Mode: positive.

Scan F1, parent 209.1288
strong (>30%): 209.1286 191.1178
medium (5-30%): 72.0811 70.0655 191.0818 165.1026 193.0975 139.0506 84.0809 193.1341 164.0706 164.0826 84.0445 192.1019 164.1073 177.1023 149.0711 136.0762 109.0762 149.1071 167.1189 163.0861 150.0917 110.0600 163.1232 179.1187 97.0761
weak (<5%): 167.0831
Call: Composition C11H17N2O2+; not identified further. tR 61 s.
Annotated peaks: 209.1286 C11H17N2O2+ precursor; 193.0975 C10H13N2O2+; 192.1019 C11H14NO2+; 191.1178 C11H15N2O+; 179.1187 C10H15N2O+; 177.1023 C10H13N2O+; 167.1189 C9H15N2O+; 165.1026 C9H13N2O+; 164.1073 C10H14NO+; 164.0826 C10H12O2+•; 164.0706 C9H10NO2+; 163.1232 C10H15N2+; 163.0861 C9H11N2O+; 150.0917 C9H12NO+; 149.1071 C9H13N2+; 149.0711 C8H9N2O+; 139.0506 C6H7N2O2+; 136.0762 C8H10NO+; 110.0600 C6H8NO+; 109.0762 C6H9N2+; 97.0761 C5H9N2+; 84.0809 C5H10N+; 84.0445 C4H6NO+; 72.0811 C4H10N+; 70.0655 C4H8N+

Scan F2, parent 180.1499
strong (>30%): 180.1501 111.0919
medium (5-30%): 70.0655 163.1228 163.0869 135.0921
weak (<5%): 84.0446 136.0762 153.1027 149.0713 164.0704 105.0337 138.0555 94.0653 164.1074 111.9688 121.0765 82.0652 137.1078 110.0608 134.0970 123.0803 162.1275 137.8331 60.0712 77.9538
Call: Composition C10H18N3+; not identified further. tR 61 s.
Annotated peaks: 180.1501 C10H18N3+ precursor; 163.1228 C10H15N2+; 135.0921 C8H11N2+; 121.0765 C7H9N2+; 111.0919 C6H11N2+; 94.0653 C6H8N+; 70.0655 C4H8N+

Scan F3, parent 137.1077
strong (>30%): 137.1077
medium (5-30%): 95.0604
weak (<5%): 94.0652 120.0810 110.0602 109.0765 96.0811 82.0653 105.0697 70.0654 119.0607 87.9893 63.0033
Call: Composition C8H13N2+; not identified further. tR 61 s.
Annotated peaks: 137.1077 C8H13N2+ precursor; 120.0810 C8H10N+; 109.0765 C6H9N2+; 96.0811 C6H10N+; 95.0604 C5H7N2+; 94.0652 C6H8N+; 82.0653 C5H8N+; 70.0654 C4H8N+

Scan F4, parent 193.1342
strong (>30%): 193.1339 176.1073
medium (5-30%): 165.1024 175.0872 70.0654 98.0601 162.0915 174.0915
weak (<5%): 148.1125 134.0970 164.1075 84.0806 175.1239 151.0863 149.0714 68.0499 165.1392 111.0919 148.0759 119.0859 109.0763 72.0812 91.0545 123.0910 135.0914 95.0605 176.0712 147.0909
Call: Composition C11H17N2O+; not identified further. tR 63 s.
Annotated peaks: 193.1339 C11H17N2O+ precursor; 176.1073 C11H14NO+; 175.1239 C11H15N2+; 165.1392 C10H17N2+; 165.1024 C9H13N2O+; 164.1075 C10H14NO+; 162.0915 C10H12NO+; 151.0863 C8H11N2O+; 149.0714 C8H9N2O+; 148.1125 C10H14N+; 148.0759 C9H10NO+; 134.0970 C9H12N+; 111.0919 C6H11N2+; 98.0601 C5H8NO+; 84.0806 C5H10N+; 70.0654 C4H8N+; 68.0499 C4H6N+

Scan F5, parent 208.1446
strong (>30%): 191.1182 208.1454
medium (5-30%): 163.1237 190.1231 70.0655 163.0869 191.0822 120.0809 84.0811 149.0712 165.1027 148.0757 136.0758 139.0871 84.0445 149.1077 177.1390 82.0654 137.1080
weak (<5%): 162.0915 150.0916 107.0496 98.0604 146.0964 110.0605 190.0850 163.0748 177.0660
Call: Composition C11H18N3O+; not identified further. tR 63 s.
Annotated peaks: 208.1454 C11H18N3O+ precursor; 191.1182 C11H15N2O+; 165.1027 C9H13N2O+; 163.1237 C10H15N2+; 163.0869 C9H11N2O+; 162.0915 C10H12NO+; 150.0916 C9H12NO+; 149.1077 C9H13N2+; 149.0712 C8H9N2O+; 148.0757 C9H10NO+; 146.0964 C10H12N+; 139.0871 C7H11N2O+; 137.1080 C8H13N2+; 136.0758 C8H10NO+; 120.0809 C8H10N+; 110.0605 C6H8NO+; 107.0496 C7H7O+; 98.0604 C5H8NO+; 84.0811 C5H10N+; 84.0445 C4H6NO+; 82.0654 C5H8N+; 70.0655 C4H8N+

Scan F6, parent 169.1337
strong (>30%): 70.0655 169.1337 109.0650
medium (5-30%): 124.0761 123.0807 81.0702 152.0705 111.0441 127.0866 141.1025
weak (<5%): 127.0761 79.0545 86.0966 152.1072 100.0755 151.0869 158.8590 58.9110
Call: Composition C9H17N2O+; not identified further. tR 64 s.
Annotated peaks: 169.1337 C9H17N2O+ precursor; 141.1025 C7H13N2O+; 127.0866 C6H11N2O+; 124.0761 C7H10NO+; 123.0807 C8H11O+; 109.0650 C7H9O+; 81.0702 C6H9+; 70.0655 C4H8N+

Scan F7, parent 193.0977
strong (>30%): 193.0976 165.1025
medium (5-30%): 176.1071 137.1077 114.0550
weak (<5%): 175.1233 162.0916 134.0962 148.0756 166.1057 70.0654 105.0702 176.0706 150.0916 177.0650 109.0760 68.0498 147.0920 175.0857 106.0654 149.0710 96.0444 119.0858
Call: Composition C10H13N2O2+; not identified further. tR 65 s.
Annotated peaks: 193.0976 C10H13N2O2+ precursor; 165.1025 C9H13N2O+; 148.0756 C9H10NO+; 137.1077 C8H13N2+; 134.0962 C9H12N+; 114.0550 C5H8NO2+; 70.0654 C4H8N+

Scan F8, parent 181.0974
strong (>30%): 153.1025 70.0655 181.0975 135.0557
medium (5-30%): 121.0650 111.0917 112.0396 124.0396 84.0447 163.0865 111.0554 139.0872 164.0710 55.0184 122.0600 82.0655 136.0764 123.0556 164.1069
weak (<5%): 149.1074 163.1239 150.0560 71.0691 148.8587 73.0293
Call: Composition C9H13N2O2+; not identified further. tR 66 s.
Annotated peaks: 181.0975 C9H13N2O2+ precursor; 164.0710 C9H10NO2+; 163.0865 C9H11N2O+; 153.1025 C8H13N2O+; 150.0560 C8H8NO2+; 139.0872 C7H11N2O+; 136.0764 C8H10NO+; 135.0557 C7H7N2O+; 124.0396 C6H6NO2+; 123.0556 C6H7N2O+; 122.0600 C7H8NO+; 121.0650 C8H9O+; 112.0396 C5H6NO2+; 111.0917 C6H11N2+; 111.0554 C5H7N2O+; 84.0447 C4H6NO+; 82.0655 C5H8N+; 70.0655 C4H8N+; 55.0184 C3H3O+

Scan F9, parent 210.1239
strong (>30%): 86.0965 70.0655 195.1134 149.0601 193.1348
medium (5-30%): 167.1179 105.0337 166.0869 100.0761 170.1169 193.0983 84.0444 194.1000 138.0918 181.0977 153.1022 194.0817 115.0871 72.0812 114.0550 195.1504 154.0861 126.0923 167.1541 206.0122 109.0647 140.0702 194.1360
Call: Tentative composition C10H16N3O2+. tR 66 s.
Annotated peaks: 193.0983 C10H13N2O2+; 181.0977 C9H13N2O2+; 167.1179 C9H15N2O+; 166.0869 C9H12NO2+; 154.0861 C8H12NO2+; 153.1022 C8H13N2O+; 149.0601 C9H9O2+; 140.0702 C7H10NO2+; 138.0918 C8H12NO+; 126.0923 C7H12NO+; 115.0871 C5H11N2O+; 114.0550 C5H8NO2+; 109.0647 C7H9O+; 105.0337 C7H5O+; 100.0761 C5H10NO+; 86.0965 C5H12N+; 84.0444 C4H6NO+; 72.0812 C4H10N+; 70.0655 C4H8N+

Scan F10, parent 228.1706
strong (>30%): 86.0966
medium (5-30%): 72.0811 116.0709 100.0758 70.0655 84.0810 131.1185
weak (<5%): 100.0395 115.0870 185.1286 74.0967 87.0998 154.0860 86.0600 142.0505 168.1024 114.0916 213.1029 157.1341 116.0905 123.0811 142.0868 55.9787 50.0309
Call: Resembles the [M+H]+ spectrum of Leucylproline (CC(C)CC(N)C(=O)N1CCCC1C(=O)O, m/z 229.1547); the precursor differs by +HN -O. Ion C11H22N3O2+, neutral C11H21N3O2. The scaffold is a hypothesis. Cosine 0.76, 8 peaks. tR 66 s.
Annotated peaks: 131.1185 C6H15N2O+; 116.0709 C5H10NO2+; 115.0870 C5H11N2O+; 86.0966 C5H12N+; 84.0810 C5H10N+; 72.0811 C4H10N+; 70.0655 C4H8N+

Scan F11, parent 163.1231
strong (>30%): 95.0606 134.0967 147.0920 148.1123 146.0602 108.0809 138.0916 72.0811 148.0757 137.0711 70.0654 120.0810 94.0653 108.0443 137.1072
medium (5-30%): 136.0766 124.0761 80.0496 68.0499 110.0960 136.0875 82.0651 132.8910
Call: Composition C10H15N2+; not identified further. tR 67 s.
Annotated peaks: 147.0920 C9H11N2+; 137.1072 C8H13N2+; 134.0967 C9H12N+; 120.0810 C8H10N+; 110.0960 C7H12N+; 108.0809 C7H10N+; 95.0606 C5H7N2+; 94.0653 C6H8N+; 82.0651 C5H8N+; 80.0496 C5H6N+; 72.0811 C4H10N+; 70.0654 C4H8N+; 68.0499 C4H6N+

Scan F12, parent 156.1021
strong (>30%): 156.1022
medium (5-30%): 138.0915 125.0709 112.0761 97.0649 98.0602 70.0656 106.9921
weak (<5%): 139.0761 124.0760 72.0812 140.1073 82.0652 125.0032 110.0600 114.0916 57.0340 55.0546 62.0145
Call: Composition C8H14NO2+; not identified further. tR 67 s.
Annotated peaks: 156.1022 C8H14NO2+ precursor; 139.0761 C8H11O2+; 138.0915 C8H12NO+; 124.0760 C7H10NO+; 114.0916 C6H12NO+; 112.0761 C6H10NO+; 110.0600 C6H8NO+; 98.0602 C5H8NO+; 97.0649 C6H9O+; 82.0652 C5H8N+; 72.0812 C4H10N+; 70.0656 C4H8N+; 57.0340 C3H5O+; 55.0546 C4H7+

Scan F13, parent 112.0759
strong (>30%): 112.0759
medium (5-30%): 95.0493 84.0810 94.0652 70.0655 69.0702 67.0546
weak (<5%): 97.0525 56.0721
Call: Composition C6H10NO+; not identified further. tR 68 s.
Annotated peaks: 112.0759 C6H10NO+ precursor; 95.0493 C6H7O+; 94.0652 C6H8N+; 84.0810 C5H10N+; 70.0655 C4H8N+; 69.0702 C5H9+; 67.0546 C5H7+

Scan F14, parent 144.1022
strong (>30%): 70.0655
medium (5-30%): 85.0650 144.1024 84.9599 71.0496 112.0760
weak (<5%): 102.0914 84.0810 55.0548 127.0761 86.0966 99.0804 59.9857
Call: Composition C7H14NO2+; not identified further. tR 69 s.
Annotated peaks: 144.1024 C7H14NO2+ precursor; 112.0760 C6H10NO+; 102.0914 C5H12NO+; 85.0650 C5H9O+; 71.0496 C4H7O+; 70.0655 C4H8N+

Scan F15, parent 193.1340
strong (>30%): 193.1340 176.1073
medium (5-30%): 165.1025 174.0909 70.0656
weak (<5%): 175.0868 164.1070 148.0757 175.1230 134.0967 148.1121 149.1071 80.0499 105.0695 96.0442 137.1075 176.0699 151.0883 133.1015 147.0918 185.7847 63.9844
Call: Composition C11H17N2O+; not identified further. tR 70 s.
Annotated peaks: 193.1340 C11H17N2O+ precursor; 176.1073 C11H14NO+; 175.1230 C11H15N2+; 165.1025 C9H13N2O+; 164.1070 C10H14NO+; 148.1121 C10H14N+; 148.0757 C9H10NO+; 134.0967 C9H12N+; 70.0656 C4H8N+

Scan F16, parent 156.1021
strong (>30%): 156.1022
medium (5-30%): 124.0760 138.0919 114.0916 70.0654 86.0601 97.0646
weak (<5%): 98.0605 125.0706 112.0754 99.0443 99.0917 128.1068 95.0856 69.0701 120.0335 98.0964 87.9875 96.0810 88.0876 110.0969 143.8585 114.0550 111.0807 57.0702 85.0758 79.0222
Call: Composition C8H14NO2+; not identified further. tR 70 s.
Annotated peaks: 156.1022 C8H14NO2+ precursor; 138.0919 C8H12NO+; 128.1068 C7H14NO+; 124.0760 C7H10NO+; 114.0916 C6H12NO+; 114.0550 C5H8NO2+; 112.0754 C6H10NO+; 111.0807 C7H11O+; 110.0969 C7H12N+; 99.0443 C5H7O2+; 98.0964 C6H12N+; 98.0605 C5H8NO+; 97.0646 C6H9O+; 96.0810 C6H10N+; 95.0856 C7H11+; 86.0601 C4H8NO+; 70.0654 C4H8N+; 69.0701 C5H9+; 57.0702 C4H9+

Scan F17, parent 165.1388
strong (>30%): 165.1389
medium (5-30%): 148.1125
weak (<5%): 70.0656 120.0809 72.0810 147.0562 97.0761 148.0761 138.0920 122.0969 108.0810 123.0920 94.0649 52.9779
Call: Composition C10H17N2+; not identified further. tR 70 s.
Annotated peaks: 165.1389 C10H17N2+ precursor; 148.1125 C10H14N+; 123.0920 C7H11N2+; 122.0969 C8H12N+; 120.0809 C8H10N+; 108.0810 C7H10N+; 97.0761 C5H9N2+; 94.0649 C6H8N+; 72.0810 C4H10N+; 70.0656 C4H8N+

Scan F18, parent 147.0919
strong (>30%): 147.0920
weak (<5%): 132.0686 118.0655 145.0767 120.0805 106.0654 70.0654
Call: Composition C9H11N2+; not identified further. tR 70 s.
Annotated peaks: 147.0920 C9H11N2+ precursor; 132.0686 C8H8N2+•; 120.0805 C8H10N+; 118.0655 C8H8N+; 106.0654 C7H8N+; 70.0654 C4H8N+

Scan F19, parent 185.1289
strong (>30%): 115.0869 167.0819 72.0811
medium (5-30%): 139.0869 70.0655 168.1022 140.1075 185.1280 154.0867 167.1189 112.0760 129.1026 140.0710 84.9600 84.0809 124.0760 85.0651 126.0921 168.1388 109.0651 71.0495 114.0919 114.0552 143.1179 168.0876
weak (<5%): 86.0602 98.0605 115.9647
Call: C9H17N2O2+; most likely C9H16N2O2 as [M+H]+. No structure assigned. tR 71 s.
Annotated peaks: 185.1280 C9H17N2O2+ precursor; 168.1022 C9H14NO2+; 167.1189 C9H15N2O+; 154.0867 C8H12NO2+; 143.1179 C7H15N2O+; 140.1075 C8H14NO+; 140.0710 C7H10NO2+; 139.0869 C7H11N2O+; 129.1026 C6H13N2O+; 126.0921 C7H12NO+; 124.0760 C7H10NO+; 115.0869 C5H11N2O+; 114.0919 C6H12NO+; 114.0552 C5H8NO2+; 112.0760 C6H10NO+; 109.0651 C7H9O+; 98.0605 C5H8NO+; 86.0602 C4H8NO+; 85.0651 C5H9O+; 84.0809 C5H10N+; 72.0811 C4H10N+; 71.0495 C4H7O+; 70.0655 C4H8N+

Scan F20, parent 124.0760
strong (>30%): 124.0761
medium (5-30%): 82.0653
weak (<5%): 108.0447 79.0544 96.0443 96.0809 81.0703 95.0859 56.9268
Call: Composition C7H10NO+; not identified further. tR 71 s.
Annotated peaks: 124.0761 C7H10NO+ precursor; 108.0447 C6H6NO+; 96.0809 C6H10N+; 96.0443 C5H6NO+; 82.0653 C5H8N+; 81.0703 C6H9+; 79.0544 C6H7+

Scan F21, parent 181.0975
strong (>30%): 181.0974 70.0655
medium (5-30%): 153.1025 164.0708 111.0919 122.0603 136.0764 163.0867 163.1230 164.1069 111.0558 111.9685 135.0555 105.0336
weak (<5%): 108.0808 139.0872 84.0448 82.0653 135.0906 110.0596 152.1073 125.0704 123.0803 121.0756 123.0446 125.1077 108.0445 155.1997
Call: Composition C9H13N2O2+; not identified further. tR 71 s.
Annotated peaks: 181.0974 C9H13N2O2+ precursor; 164.0708 C9H10NO2+; 163.0867 C9H11N2O+; 153.1025 C8H13N2O+; 139.0872 C7H11N2O+; 136.0764 C8H10NO+; 135.0555 C7H7N2O+; 125.1077 C7H13N2+; 125.0704 C6H9N2O+; 123.0803 C8H11O+; 123.0446 C7H7O2+; 122.0603 C7H8NO+; 121.0756 C7H9N2+; 111.0919 C6H11N2+; 111.0558 C5H7N2O+; 110.0596 C6H8NO+; 108.0808 C7H10N+; 108.0445 C6H6NO+; 105.0336 C7H5O+; 84.0448 C4H6NO+; 82.0653 C5H8N+; 70.0655 C4H8N+

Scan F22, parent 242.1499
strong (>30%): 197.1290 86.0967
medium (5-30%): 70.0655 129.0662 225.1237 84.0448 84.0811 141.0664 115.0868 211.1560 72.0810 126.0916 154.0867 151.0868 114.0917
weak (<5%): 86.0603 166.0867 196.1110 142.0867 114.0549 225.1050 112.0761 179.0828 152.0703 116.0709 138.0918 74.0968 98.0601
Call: Composition C11H20N3O3+; not identified further. Likely class: Carboxylic acids and derivatives. tR 71 s.
Candidates for C11H19N3O3 [M+H]+, with the chance of each: CC(C)CC1NC(=O)C(CCC(N)=O)NC1=O, p=0.13; other, p=0.87
Annotated peaks: 225.1237 C11H17N2O3+; 197.1290 C10H17N2O2+; 179.0828 C9H11N2O2+; 166.0867 C9H12NO2+; 154.0867 C8H12NO2+; 152.0703 C8H10NO2+; 151.0868 C8H11N2O+; 142.0867 C7H12NO2+; 141.0664 C6H9N2O2+; 129.0662 C5H9N2O2+; 126.0916 C7H12NO+; 115.0868 C5H11N2O+; 114.0917 C6H12NO+; 114.0549 C5H8NO2+; 112.0761 C6H10NO+; 86.0967 C5H12N+; 86.0603 C4H8NO+; 84.0811 C5H10N+; 84.0448 C4H6NO+; 72.0810 C4H10N+; 70.0655 C4H8N+

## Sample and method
Sample origin: Homo sapiens
MS platform: Q Exactive
Study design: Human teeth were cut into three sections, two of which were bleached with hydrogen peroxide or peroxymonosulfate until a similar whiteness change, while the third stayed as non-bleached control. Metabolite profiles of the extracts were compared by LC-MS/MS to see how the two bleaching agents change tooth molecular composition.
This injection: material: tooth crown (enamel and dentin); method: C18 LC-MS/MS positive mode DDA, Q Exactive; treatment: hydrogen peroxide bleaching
Project: phase 3 300 human teeth samples
